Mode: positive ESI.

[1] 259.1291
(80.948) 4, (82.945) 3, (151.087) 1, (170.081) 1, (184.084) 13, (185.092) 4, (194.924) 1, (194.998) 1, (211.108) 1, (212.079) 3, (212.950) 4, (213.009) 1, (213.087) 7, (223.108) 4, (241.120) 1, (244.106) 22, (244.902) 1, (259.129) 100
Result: C11H19N2O5+; most likely C11H18N2O5 as [M+H]+. No structure assigned. Estimated probability 0.97. Retention time: 0.8 min.
Chance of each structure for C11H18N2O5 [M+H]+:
aplysiapalythine C, CN=C1CC(O)(CO)CC(NCC(=O)O)=C1OC, p=29%
COC1=C(NC=C(O)CO)CC(O)(CO)CC1=N (in silico), p=6%
other, p=65%
Assigned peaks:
151.087 = C8H11N2O+ (loss of C3H8O4)
170.081 = C8H12NO3+ (loss of C3H7NO2)
184.084 = C8H12N2O3+•
185.092 = C8H13N2O3+ (loss of C3H6O2)
211.108 = C10H15N2O3+ (loss of CH4O2)
212.079 = C9H12N2O4+•
213.087 = C9H13N2O4+ (loss of C2H6O)
223.108 = C11H15N2O3+ (loss of 2 H2O)
244.106 = C10H16N2O5+•
259.129 = C11H19N2O5+ (precursor)

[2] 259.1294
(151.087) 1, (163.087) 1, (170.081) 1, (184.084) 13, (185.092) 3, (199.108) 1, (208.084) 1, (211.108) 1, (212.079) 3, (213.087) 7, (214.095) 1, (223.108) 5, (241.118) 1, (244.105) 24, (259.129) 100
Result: C11H19N2O5+; most likely C11H18N2O5 as [M+H]+. No structure assigned. Estimated probability 1.00. Retention time: 0.9 min.
Chance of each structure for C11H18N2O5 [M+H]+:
aplysiapalythine C, CN=C1CC(O)(CO)CC(NCC(=O)O)=C1OC, p=29%
COC1=C(NC=C(O)CO)CC(O)(CO)CC1=N (in silico), p=6%
other, p=65%
Assigned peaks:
151.087 = C8H11N2O+ (loss of C3H8O4)
163.087 = C9H11N2O+ (loss of C2H8O4)
170.081 = C8H12NO3+ (loss of C3H7NO2)
184.084 = C8H12N2O3+•
185.092 = C8H13N2O3+ (loss of C3H6O2)
199.108 = C9H15N2O3+ (loss of C2H4O2)
211.108 = C10H15N2O3+ (loss of CH4O2)
212.079 = C9H12N2O4+•
213.087 = C9H13N2O4+ (loss of C2H6O)
223.108 = C11H15N2O3+ (loss of 2 H2O)
241.118 = C11H17N2O4+ (loss of H2O)
244.105 = C10H16N2O5+•
259.129 = C11H19N2O5+ (precursor)

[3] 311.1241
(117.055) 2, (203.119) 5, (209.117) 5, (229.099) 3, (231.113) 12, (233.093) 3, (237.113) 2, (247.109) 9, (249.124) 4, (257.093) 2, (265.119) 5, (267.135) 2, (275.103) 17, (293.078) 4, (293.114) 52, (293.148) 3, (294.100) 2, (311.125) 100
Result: C14H19N2O6+; most likely C14H18N2O6 as [M+H]+. No structure assigned. Estimated probability 0.85. Retention time: 1.1 min.
Assigned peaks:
203.119 = C12H15N2O+ (loss of C2H4O5)
209.117 = C12H17O3+ (loss of C2H2N2O3)
231.113 = C13H15N2O2+ (loss of CH4O4)
237.113 = C13H17O4+ (loss of CH2N2O2)
247.109 = C13H15N2O3+ (loss of CH2O2 + H2O)
249.124 = C13H17N2O3+ (loss of CH2O3)
265.119 = C13H17N2O4+ (loss of CH2O2)
267.135 = C13H19N2O4+ (loss of CO2)
275.103 = C14H15N2O4+ (loss of 2 H2O)
293.114 = C14H17N2O5+ (loss of H2O)
311.125 = C14H19N2O6+ (precursor)

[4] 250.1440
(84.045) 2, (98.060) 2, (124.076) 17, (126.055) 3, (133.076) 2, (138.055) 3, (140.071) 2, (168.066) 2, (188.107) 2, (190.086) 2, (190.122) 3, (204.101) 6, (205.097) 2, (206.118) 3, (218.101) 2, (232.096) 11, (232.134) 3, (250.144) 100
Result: The ion is C14H20NO3+. Estimated probability 0.99. Retention time: 1.1 min.
Assigned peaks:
84.045 = C4H6NO+ (loss of C10H14O2)
98.060 = C5H8NO+ (loss of C9H12O2)
124.076 = C7H10NO+ (loss of C7H10O2)
126.055 = C6H8NO2+ (loss of C8H12O)
138.055 = C7H8NO2+ (loss of C7H12O)
140.071 = C7H10NO2+ (loss of C7H10O)
168.066 = C8H10NO3+ (loss of C6H10)
188.107 = C12H14NO+ (loss of C2H6O2)
190.086 = C11H12NO2+ (loss of C3H8O)
204.101 = C12H14NO2+ (loss of C2H6O)
206.118 = C12H16NO2+ (loss of C2H4O)
232.134 = C14H18NO2+ (loss of H2O)
250.144 = C14H20NO3+ (precursor)

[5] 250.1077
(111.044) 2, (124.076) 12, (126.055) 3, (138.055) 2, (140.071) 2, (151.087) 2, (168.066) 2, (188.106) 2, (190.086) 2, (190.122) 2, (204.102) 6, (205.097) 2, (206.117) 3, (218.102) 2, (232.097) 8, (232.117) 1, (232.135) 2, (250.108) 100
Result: The ion is C13H16NO4+. Estimated probability 0.99. Retention time: 1.1 min.
Assigned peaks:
111.044 = C6H7O2+ (loss of C7H9NO2)
124.076 = C7H10NO+ (loss of C6H6O3)
126.055 = C6H8NO2+ (loss of C7H8O2)
138.055 = C7H8NO2+ (loss of C6H8O2)
140.071 = C7H10NO2+ (loss of C6H6O2)
168.066 = C8H10NO3+ (loss of C5H6O)
188.106 = C12H14NO+ (loss of CH2O3)
190.086 = C11H12NO2+ (loss of C2H4O2)
204.102 = C12H14NO2+ (loss of CH2O2)
206.117 = C12H16NO2+ (loss of CO2)
232.097 = C13H14NO3+ (loss of H2O)
250.108 = C13H16NO4+ (precursor)

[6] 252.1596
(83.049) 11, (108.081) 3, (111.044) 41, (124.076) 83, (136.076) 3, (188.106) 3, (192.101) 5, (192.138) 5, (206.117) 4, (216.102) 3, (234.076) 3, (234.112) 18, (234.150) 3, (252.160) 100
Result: Best ion formula, uncertain: C14H22NO3+. Estimated probability 0.69. Retention time: 1.2 min.
Assigned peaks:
83.049 = C5H7O+ (loss of C9H15NO2)
108.081 = C7H10N+ (loss of C7H12O3)
111.044 = C6H7O2+ (loss of C8H15NO)
124.076 = C7H10NO+ (loss of C7H12O2)
192.101 = C11H14NO2+ (loss of C3H8O)
192.138 = C12H18NO+ (loss of C2H4O2)
206.117 = C12H16NO2+ (loss of C2H6O)
252.160 = C14H22NO3+ (precursor)

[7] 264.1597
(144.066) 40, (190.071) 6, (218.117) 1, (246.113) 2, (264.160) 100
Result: The ion is C15H22NO3+. Estimated probability 0.94. Retention time: 1.2 min.
Assigned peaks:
144.066 = C6H10NO3+ (loss of C9H12)
264.160 = C15H22NO3+ (precursor)

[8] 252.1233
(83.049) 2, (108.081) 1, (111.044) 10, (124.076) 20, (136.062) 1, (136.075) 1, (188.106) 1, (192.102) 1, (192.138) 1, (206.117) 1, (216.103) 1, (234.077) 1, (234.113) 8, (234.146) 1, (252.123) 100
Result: The ion is C13H18NO4+. Estimated probability 1.00. Retention time: 1.2 min.
Assigned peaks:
83.049 = C5H7O+ (loss of C8H11NO3)
108.081 = C7H10N+ (loss of C6H8O4)
111.044 = C6H7O2+ (loss of C7H11NO2)
124.076 = C7H10NO+ (loss of C6H8O3)
188.106 = C12H14NO+ (loss of CH2O2 + H2O)
192.102 = C11H14NO2+ (loss of C2H4O2)
206.117 = C12H16NO2+ (loss of CH2O2)
216.103 = C13H14NO2+ (loss of 2 H2O)
234.113 = C13H16NO3+ (loss of H2O)
252.123 = C13H18NO4+ (precursor)

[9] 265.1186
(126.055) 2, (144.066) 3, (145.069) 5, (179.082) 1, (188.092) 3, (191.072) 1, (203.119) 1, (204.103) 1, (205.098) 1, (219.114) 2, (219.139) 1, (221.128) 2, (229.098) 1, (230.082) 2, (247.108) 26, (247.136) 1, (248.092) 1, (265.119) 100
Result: The ion is C13H17N2O4+. Estimated probability 1.00. Retention time: 1.3 min.
Assigned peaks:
126.055 = C6H8NO2+ (loss of C7H9NO2)
144.066 = C6H10NO3+ (loss of C7H7NO)
188.092 = C8H14NO4+ (loss of C5H3N)
203.119 = C12H15N2O+ (loss of CH2O3)
204.103 = C12H14NO2+ (loss of CH3NO2)
205.098 = C11H13N2O2+ (loss of C2H4O2)
219.114 = C12H15N2O2+ (loss of CH2O2)
221.128 = C12H17N2O2+ (loss of CO2)
229.098 = C13H13N2O2+ (loss of 2 H2O)
230.082 = C13H12NO3+ (loss of H2O + NH3)
247.108 = C13H15N2O3+ (loss of H2O)
248.092 = C13H14NO4+ (loss of NH3)
265.119 = C13H17N2O4+ (precursor)

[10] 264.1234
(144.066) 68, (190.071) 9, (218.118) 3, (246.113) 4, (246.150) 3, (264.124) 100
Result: C14H18NO4+; most likely C14H17NO4 as [M+H]+. No structure assigned. Estimated probability 0.78. Retention time: 1.3 min.
Chance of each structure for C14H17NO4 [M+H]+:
2-morpholin-4-yl-4-oxo-4-phenylbutanoic acid, O=C(CC(C(=O)O)N1CCOCC1)c1ccccc1, p=31%
other, p=69%
Assigned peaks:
144.066 = C6H10NO3+ (loss of C8H8O)
218.118 = C13H16NO2+ (loss of CH2O2)
246.113 = C14H16NO3+ (loss of H2O)
264.124 = C14H18NO4+ (precursor)

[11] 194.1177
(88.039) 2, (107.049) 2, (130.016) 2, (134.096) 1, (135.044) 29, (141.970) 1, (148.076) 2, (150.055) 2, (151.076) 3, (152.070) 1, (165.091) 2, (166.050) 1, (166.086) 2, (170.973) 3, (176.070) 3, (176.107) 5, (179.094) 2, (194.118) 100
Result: The ion is C11H16NO2+. Estimated probability 1.00. Retention time: 1.3 min.
Chance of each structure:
isoproterenol, CC(C)NCC(O)c1ccc(O)c(O)c1 as [M+H-H2O]+, p=14%
2-phenyl-2-(propan-2-ylamino)acetic acid, CC(C)NC(C(=O)O)c1ccccc1 as [M+H]+, p=6%
(4-carboxyphenyl)methyl-trimethylazanium, C[N+](C)(C)Cc1ccc(C(=O)O)cc1 as [M]+, p=5%
2-phenyl-2-(propylamino)acetic acid, CCCNC(C(=O)O)c1ccccc1 as [M+H]+, p=4%
other, p=71%
Assigned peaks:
88.039 = C3H6NO2+ (loss of C8H10)
107.049 = C7H7O+ (loss of C4H9NO)
134.096 = C9H12N+ (loss of C2H4O2)
135.044 = C8H7O2+ (loss of C3H9N)
148.076 = C9H10NO+ (loss of C2H6O)
150.055 = C8H8NO2+ (loss of C3H8)
151.076 = C9H11O2+ (loss of C2H5N)
165.091 = C10H13O2+ (loss of CH3N)
166.086 = C9H12NO2+ (loss of C2H4)
176.107 = C11H14NO+ (loss of H2O)
194.118 = C11H16NO2+ (precursor)

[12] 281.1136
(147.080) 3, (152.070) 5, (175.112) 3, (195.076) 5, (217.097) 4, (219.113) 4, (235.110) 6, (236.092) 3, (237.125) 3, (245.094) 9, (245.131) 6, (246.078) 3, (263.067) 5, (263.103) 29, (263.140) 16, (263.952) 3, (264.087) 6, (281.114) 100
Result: The ion is C13H17N2O5+. Estimated probability 0.99. Retention time: 1.3 min.
Assigned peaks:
147.080 = C10H11O+ (loss of C3H6N2O4)
152.070 = C8H10NO2+ (loss of C5H7NO3)
175.112 = C12H15O+ (loss of CH2N2O4)
195.076 = C9H11N2O3+ (loss of C4H6O2)
217.097 = C12H13N2O2+ (loss of CH2O2 + H2O)
219.113 = C12H15N2O2+ (loss of CH2O3)
236.092 = C12H14NO4+ (loss of CH3NO)
263.103 = C13H15N2O4+ (loss of H2O)
264.087 = C13H14NO5+ (loss of NH3)
281.114 = C13H17N2O5+ (precursor)

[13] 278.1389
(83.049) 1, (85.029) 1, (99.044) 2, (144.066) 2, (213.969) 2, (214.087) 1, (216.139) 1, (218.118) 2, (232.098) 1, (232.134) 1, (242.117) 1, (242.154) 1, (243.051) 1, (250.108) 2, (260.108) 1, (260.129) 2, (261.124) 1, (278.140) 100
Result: The ion is C15H20NO4+. Estimated probability 0.96. Retention time: 1.3 min.
Assigned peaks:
83.049 = C5H7O+ (loss of C10H13NO3)
85.029 = C4H5O2+ (loss of C11H15NO2)
99.044 = C5H7O2+ (loss of C10H13NO2)
144.066 = C6H10NO3+ (loss of C9H10O)
214.087 = C13H12NO2+ (loss of C2H8O2)
216.139 = C14H18NO+ (loss of CH2O3)
218.118 = C13H16NO2+ (loss of C2H4O2)
232.098 = C13H14NO3+ (loss of C2H6O)
232.134 = C14H18NO2+ (loss of CH2O2)
242.117 = C15H16NO2+ (loss of 2 H2O)
250.108 = C13H16NO4+ (loss of C2H4)
260.129 = C15H18NO3+ (loss of H2O)
278.140 = C15H20NO4+ (precursor)

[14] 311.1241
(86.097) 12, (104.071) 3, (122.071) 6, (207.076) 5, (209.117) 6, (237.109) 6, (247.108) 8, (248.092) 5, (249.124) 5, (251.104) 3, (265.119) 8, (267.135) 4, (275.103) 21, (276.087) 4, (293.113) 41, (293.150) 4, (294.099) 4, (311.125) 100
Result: C14H19N2O6+; most likely C14H18N2O6 as [M+H]+. No structure assigned. Estimated probability 0.83. Retention time: 1.3 min.
Assigned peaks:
86.097 = C5H12N+
104.071 = C4H10NO2+
207.076 = C10H11N2O3+ (loss of C4H8O3)
209.117 = C12H17O3+ (loss of C2H2N2O3)
247.108 = C13H15N2O3+ (loss of CH2O2 + H2O)
248.092 = C13H14NO4+ (loss of CH5NO2)
249.124 = C13H17N2O3+ (loss of CH2O3)
265.119 = C13H17N2O4+ (loss of CH2O2)
275.103 = C14H15N2O4+ (loss of 2 H2O)
276.087 = C14H14NO5+ (loss of H2O + NH3)
293.113 = C14H17N2O5+ (loss of H2O)
311.125 = C14H19N2O6+ (precursor)

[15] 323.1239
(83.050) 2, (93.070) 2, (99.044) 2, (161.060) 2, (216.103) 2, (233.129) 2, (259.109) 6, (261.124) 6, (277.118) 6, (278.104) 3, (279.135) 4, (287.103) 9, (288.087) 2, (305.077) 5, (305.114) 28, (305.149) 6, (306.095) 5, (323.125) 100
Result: The ion is C15H19N2O6+. Estimated probability 0.99. Retention time: 1.3 min.
Assigned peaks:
83.050 = C5H7O+
93.070 = C7H9+
99.044 = C5H7O2+
161.060 = C10H9O2+ (loss of C5H10N2O4)
216.103 = C13H14NO2+ (loss of C2H5NO4)
233.129 = C13H17N2O2+ (loss of C2H2O4)
261.124 = C14H17N2O3+ (loss of CH2O3)
277.118 = C14H17N2O4+ (loss of CH2O2)
279.135 = C14H19N2O4+ (loss of CO2)
287.103 = C15H15N2O4+ (loss of 2 H2O)
288.087 = C15H14NO5+ (loss of H2O + NH3)
305.114 = C15H17N2O5+ (loss of H2O)
323.125 = C15H19N2O6+ (precursor)

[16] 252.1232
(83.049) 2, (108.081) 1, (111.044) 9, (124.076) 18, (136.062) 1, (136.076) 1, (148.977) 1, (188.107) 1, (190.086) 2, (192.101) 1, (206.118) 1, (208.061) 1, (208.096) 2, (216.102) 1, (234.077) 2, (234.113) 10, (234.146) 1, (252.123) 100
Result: The ion is C13H18NO4+. Estimated probability 1.00. Retention time: 1.3 min.
Assigned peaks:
83.049 = C5H7O+ (loss of C8H11NO3)
111.044 = C6H7O2+ (loss of C7H11NO2)
124.076 = C7H10NO+ (loss of C6H8O3)
136.076 = C8H10NO+ (loss of C5H8O3)
188.107 = C12H14NO+ (loss of CH2O2 + H2O)
190.086 = C11H12NO2+ (loss of C2H6O2)
192.101 = C11H14NO2+ (loss of C2H4O2)
206.118 = C12H16NO2+ (loss of CH2O2)
208.096 = C11H14NO3+ (loss of C2H4O)
216.102 = C13H14NO2+ (loss of 2 H2O)
234.113 = C13H16NO3+ (loss of H2O)
252.123 = C13H18NO4+ (precursor)

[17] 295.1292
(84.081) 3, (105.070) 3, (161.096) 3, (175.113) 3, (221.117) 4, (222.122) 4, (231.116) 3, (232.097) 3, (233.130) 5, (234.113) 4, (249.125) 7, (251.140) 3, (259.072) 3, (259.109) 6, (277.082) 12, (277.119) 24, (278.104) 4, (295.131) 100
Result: The ion is C14H19N2O5+. Estimated probability 1.00. Retention time: 1.3 min.
Assigned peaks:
84.081 = C5H10N+
105.070 = C8H9+ (loss of C6H10N2O5)
161.096 = C11H13O+ (loss of C3H6N2O4)
175.113 = C12H15O+ (loss of C2H4N2O4)
221.117 = C13H17O3+ (loss of CH2N2O2)
232.097 = C13H14NO3+ (loss of CH5NO2)
234.113 = C13H16NO3+ (loss of CH3NO2)
259.109 = C14H15N2O3+ (loss of 2 H2O)
277.119 = C14H17N2O4+ (loss of H2O)
295.131 = C14H19N2O5+ (precursor)

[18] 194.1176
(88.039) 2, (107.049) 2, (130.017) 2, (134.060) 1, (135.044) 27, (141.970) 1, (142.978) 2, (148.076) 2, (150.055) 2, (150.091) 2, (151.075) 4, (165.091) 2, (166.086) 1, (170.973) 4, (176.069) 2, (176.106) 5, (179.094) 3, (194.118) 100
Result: The ion is C11H16NO2+. Estimated probability 0.99. Retention time: 1.4 min.
Assigned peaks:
88.039 = C3H6NO2+ (loss of C8H10)
107.049 = C7H7O+ (loss of C4H9NO)
134.060 = C8H8NO+ (loss of C3H8O)
135.044 = C8H7O2+ (loss of C3H9N)
148.076 = C9H10NO+ (loss of C2H6O)
150.055 = C8H8NO2+ (loss of C3H8)
150.091 = C9H12NO+ (loss of C2H4O)
151.075 = C9H11O2+ (loss of C2H5N)
165.091 = C10H13O2+ (loss of CH3N)
166.086 = C9H12NO2+ (loss of C2H4)
176.106 = C11H14NO+ (loss of H2O)
194.118 = C11H16NO2+ (precursor)

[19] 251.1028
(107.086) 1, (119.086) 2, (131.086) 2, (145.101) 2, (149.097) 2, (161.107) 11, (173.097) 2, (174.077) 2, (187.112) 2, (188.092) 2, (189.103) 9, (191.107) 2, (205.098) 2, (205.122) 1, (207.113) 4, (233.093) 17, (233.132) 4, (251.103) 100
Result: The ion is C12H15N2O4+. Estimated probability 0.99. Retention time: 1.4 min.
Assigned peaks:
107.086 = C8H11+ (loss of C4H4N2O4)
119.086 = C9H11+ (loss of C3H4N2O4)
131.086 = C10H11+ (loss of C2H4N2O4)
145.101 = C11H13+ (loss of CH2N2O4)
149.097 = C10H13O+ (loss of C2H2N2O3)
161.107 = C10H13N2+ (loss of C2H2O4)
174.077 = C7H12NO4+ (loss of C5H3N)
189.103 = C11H13N2O+ (loss of CH2O3)
205.098 = C11H13N2O2+ (loss of CH2O2)
207.113 = C11H15N2O2+ (loss of CO2)
233.093 = C12H13N2O3+ (loss of H2O)
251.103 = C12H15N2O4+ (precursor)

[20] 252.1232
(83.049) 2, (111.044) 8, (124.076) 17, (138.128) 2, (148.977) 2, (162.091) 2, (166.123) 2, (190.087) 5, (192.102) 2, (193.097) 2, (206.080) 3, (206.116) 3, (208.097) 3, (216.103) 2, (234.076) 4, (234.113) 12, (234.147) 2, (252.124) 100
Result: The ion is C13H18NO4+. Estimated probability 1.00. Retention time: 1.4 min.
Assigned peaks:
83.049 = C5H7O+ (loss of C8H11NO3)
111.044 = C6H7O2+ (loss of C7H11NO2)
124.076 = C7H10NO+ (loss of C6H8O3)
138.128 = C9H16N+ (loss of C4H2O4)
162.091 = C10H12NO+ (loss of C3H6O3)
166.123 = C10H16NO+ (loss of C3H2O3)
190.087 = C11H12NO2+ (loss of C2H6O2)
192.102 = C11H14NO2+ (loss of C2H4O2)
206.080 = C11H12NO3+ (loss of C2H6O)
208.097 = C11H14NO3+ (loss of C2H4O)
234.113 = C13H16NO3+ (loss of H2O)
252.124 = C13H18NO4+ (precursor)

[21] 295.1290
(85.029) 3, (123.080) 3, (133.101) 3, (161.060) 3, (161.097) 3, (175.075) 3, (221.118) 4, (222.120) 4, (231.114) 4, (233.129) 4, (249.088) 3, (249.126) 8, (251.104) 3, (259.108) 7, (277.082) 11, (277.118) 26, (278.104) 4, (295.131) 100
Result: The ion is C14H19N2O5+. Estimated probability 1.00. Retention time: 1.5 min.
Assigned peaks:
85.029 = C4H5O2+
123.080 = C8H11O+ (loss of C6H8N2O4)
133.101 = C10H13+ (loss of C4H6N2O5)
161.060 = C10H9O2+ (loss of C4H10N2O3)
161.097 = C11H13O+ (loss of C3H6N2O4)
175.075 = C11H11O2+ (loss of C3H8N2O3)
221.118 = C13H17O3+ (loss of CH2N2O2)
231.114 = C13H15N2O2+ (loss of CH2O2 + H2O)
233.129 = C13H17N2O2+ (loss of CH2O3)
249.088 = C12H13N2O4+ (loss of C2H6O)
251.104 = C12H15N2O4+ (loss of C2H4O)
259.108 = C14H15N2O3+ (loss of 2 H2O)
277.118 = C14H17N2O4+ (loss of H2O)
295.131 = C14H19N2O5+ (precursor)

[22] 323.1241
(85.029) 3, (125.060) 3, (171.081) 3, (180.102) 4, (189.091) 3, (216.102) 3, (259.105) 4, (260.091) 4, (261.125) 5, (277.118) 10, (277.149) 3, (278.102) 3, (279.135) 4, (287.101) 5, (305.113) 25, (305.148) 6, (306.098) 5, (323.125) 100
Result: The ion is C15H19N2O6+. Estimated probability 0.99. Retention time: 1.5 min.
Assigned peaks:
85.029 = C4H5O2+
125.060 = C7H9O2+ (loss of C8H10N2O4)
171.081 = C12H11O+ (loss of C3H8N2O5)
180.102 = C10H14NO2+ (loss of C5H5NO4)
189.091 = C12H13O2+ (loss of C3H6N2O4)
216.102 = C13H14NO2+ (loss of C2H5NO4)
259.105 = C11H17NO6+•
260.091 = C14H14NO4+ (loss of CH5NO2)
277.118 = C14H17N2O4+ (loss of CH2O2)
278.102 = C14H16NO5+ (loss of CH3NO)
279.135 = C14H19N2O4+ (loss of CO2)
305.113 = C15H17N2O5+ (loss of H2O)
306.098 = C15H16NO6+ (loss of NH3)
323.125 = C15H19N2O6+ (precursor)

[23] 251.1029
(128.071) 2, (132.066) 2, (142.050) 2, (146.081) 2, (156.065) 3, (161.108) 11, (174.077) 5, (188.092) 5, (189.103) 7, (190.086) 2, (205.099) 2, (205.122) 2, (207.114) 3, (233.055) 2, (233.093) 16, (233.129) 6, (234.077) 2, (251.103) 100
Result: The ion is C12H15N2O4+. Estimated probability 0.99. Retention time: 1.5 min.
Assigned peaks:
128.071 = C6H10NO2+ (loss of C6H5NO2)
132.066 = C5H10NO3+ (loss of C7H5NO)
142.050 = C6H8NO3+ (loss of C6H7NO)
146.081 = C6H12NO3+ (loss of C6H3NO)
156.065 = C7H10NO3+ (loss of C5H5NO)
161.108 = C10H13N2+ (loss of C2H2O4)
174.077 = C7H12NO4+ (loss of C5H3N)
189.103 = C11H13N2O+ (loss of CH2O3)
190.086 = C11H12NO2+ (loss of CH3NO2)
207.114 = C11H15N2O2+ (loss of CO2)
233.093 = C12H13N2O3+ (loss of H2O)
234.077 = C12H12NO4+ (loss of NH3)
251.103 = C12H15N2O4+ (precursor)

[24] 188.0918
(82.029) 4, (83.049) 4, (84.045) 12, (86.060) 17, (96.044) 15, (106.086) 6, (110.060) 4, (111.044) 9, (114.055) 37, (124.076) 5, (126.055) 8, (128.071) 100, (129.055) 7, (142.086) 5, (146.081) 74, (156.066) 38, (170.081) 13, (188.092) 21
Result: The ion is C8H14NO4+. Likely class: Organooxygen compounds. Estimated probability 1.00. Retention time: 1.5 min.
Assigned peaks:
82.029 = C4H4NO+ (loss of C4H10O3)
83.049 = C5H7O+ (loss of C3H7NO3)
84.045 = C4H6NO+ (loss of C4H8O3)
86.060 = C4H8NO+ (loss of C4H6O3)
96.044 = C5H6NO+ (loss of C3H8O3)
106.086 = C4H12NO2+ (loss of C4H2O2)
111.044 = C6H7O2+ (loss of C2H7NO2)
114.055 = C5H8NO2+ (loss of C3H6O2)
124.076 = C7H10NO+ (loss of CH2O2 + H2O)
126.055 = C6H8NO2+ (loss of C2H6O2)
128.071 = C6H10NO2+ (loss of C2H4O2)
129.055 = C6H9O3+ (loss of C2H5NO)
142.086 = C7H12NO2+ (loss of CH2O2)
146.081 = C6H12NO3+ (loss of C2H2O)
156.066 = C7H10NO3+ (loss of CH4O)
170.081 = C8H12NO3+ (loss of H2O)
188.092 = C8H14NO4+ (precursor)

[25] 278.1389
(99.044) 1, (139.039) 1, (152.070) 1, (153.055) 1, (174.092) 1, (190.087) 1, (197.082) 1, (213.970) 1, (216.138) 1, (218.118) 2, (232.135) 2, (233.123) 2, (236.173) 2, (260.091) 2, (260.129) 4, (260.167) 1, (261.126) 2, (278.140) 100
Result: The ion is C15H20NO4+. Estimated probability 0.97. Retention time: 1.6 min.
Assigned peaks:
99.044 = C5H7O2+ (loss of C10H13NO2)
139.039 = C7H7O3+ (loss of C8H13NO)
152.070 = C8H10NO2+ (loss of C7H10O2)
153.055 = C8H9O3+ (loss of C7H11NO)
174.092 = C11H12NO+ (loss of C4H8O3)
190.087 = C11H12NO2+ (loss of C4H8O2)
197.082 = C10H13O4+ (loss of C5H7N)
216.138 = C14H18NO+ (loss of CH2O3)
218.118 = C13H16NO2+ (loss of C2H4O2)
260.129 = C15H18NO3+ (loss of H2O)
278.140 = C15H20NO4+ (precursor)

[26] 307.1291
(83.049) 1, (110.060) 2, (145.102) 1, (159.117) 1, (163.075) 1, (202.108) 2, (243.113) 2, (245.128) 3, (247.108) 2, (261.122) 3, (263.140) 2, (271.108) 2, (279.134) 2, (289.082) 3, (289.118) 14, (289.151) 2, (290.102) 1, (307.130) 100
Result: The ion is C15H19N2O5+. Estimated probability 1.00. Retention time: 1.6 min.
Assigned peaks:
83.049 = C5H7O+
110.060 = C6H8NO+ (loss of C9H11NO4)
145.102 = C11H13+ (loss of C4H6N2O5)
159.117 = C12H15+ (loss of C3H4N2O5)
163.075 = C10H11O2+ (loss of C5H8N2O3)
202.108 = C9H16NO4+ (loss of C6H3NO)
243.113 = C14H15N2O2+ (loss of CH2O2 + H2O)
245.128 = C14H17N2O2+ (loss of CH2O3)
247.108 = C13H15N2O3+ (loss of C2H4O2)
263.140 = C14H19N2O3+ (loss of CO2)
271.108 = C15H15N2O3+ (loss of 2 H2O)
279.134 = C14H19N2O4+ (loss of CO)
289.118 = C15H17N2O4+ (loss of H2O)
290.102 = C15H16NO5+ (loss of NH3)
307.130 = C15H19N2O5+ (precursor)

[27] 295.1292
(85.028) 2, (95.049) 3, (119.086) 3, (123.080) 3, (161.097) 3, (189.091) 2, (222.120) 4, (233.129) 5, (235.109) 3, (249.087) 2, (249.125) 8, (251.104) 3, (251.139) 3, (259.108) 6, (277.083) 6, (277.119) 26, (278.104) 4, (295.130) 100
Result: The ion is C14H19N2O5+. Estimated probability 1.00. Retention time: 1.6 min.
Assigned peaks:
85.028 = C4H5O2+
95.049 = C6H7O+
119.086 = C9H11+ (loss of C5H8N2O5)
123.080 = C8H11O+ (loss of C6H8N2O4)
161.097 = C11H13O+ (loss of C3H6N2O4)
189.091 = C12H13O2+ (loss of C2H6N2O3)
233.129 = C13H17N2O2+ (loss of CH2O3)
235.109 = C12H15N2O3+ (loss of C2H4O2)
249.087 = C12H13N2O4+ (loss of C2H6O)
251.104 = C12H15N2O4+ (loss of C2H4O)
251.139 = C13H19N2O3+ (loss of CO2)
259.108 = C14H15N2O3+ (loss of 2 H2O)
277.119 = C14H17N2O4+ (loss of H2O)
295.130 = C14H19N2O5+ (precursor)

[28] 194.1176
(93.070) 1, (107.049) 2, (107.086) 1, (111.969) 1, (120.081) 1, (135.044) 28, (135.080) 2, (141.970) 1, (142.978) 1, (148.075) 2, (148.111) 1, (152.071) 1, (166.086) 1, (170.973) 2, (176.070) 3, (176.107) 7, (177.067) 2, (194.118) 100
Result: The ion is C11H16NO2+. Estimated probability 1.00. Retention time: 1.6 min.
Assigned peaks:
107.049 = C7H7O+ (loss of C4H9NO)
107.086 = C8H11+ (loss of C3H5NO2)
135.044 = C8H7O2+ (loss of C3H9N)
135.080 = C9H11O+ (loss of C2H5NO)
148.075 = C9H10NO+ (loss of C2H6O)
152.071 = C8H10NO2+ (loss of C3H6)
166.086 = C9H12NO2+ (loss of C2H4)
176.107 = C11H14NO+ (loss of H2O)
194.118 = C11H16NO2+ (precursor)

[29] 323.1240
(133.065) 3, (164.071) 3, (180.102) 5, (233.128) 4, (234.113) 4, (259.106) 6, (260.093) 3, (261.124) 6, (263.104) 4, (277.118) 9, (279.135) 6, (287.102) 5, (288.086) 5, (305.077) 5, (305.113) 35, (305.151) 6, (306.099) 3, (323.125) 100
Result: The ion is C15H19N2O6+. Estimated probability 0.99. Retention time: 1.6 min.
Assigned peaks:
133.065 = C9H9O+ (loss of C6H10N2O5)
164.071 = C9H10NO2+ (loss of C6H9NO4)
180.102 = C10H14NO2+ (loss of C5H5NO4)
233.128 = C13H17N2O2+ (loss of C2H2O4)
234.113 = C13H16NO3+ (loss of C2H3NO3)
259.106 = C11H17NO6+•
260.093 = C14H14NO4+ (loss of CH5NO2)
261.124 = C14H17N2O3+ (loss of CH2O3)
263.104 = C13H15N2O4+ (loss of C2H4O2)
277.118 = C14H17N2O4+ (loss of CH2O2)
288.086 = C15H14NO5+ (loss of H2O + NH3)
305.113 = C15H17N2O5+ (loss of H2O)
323.125 = C15H19N2O6+ (precursor)

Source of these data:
Source given for the study: environmental samples
MS platform: Q Exactive
Material: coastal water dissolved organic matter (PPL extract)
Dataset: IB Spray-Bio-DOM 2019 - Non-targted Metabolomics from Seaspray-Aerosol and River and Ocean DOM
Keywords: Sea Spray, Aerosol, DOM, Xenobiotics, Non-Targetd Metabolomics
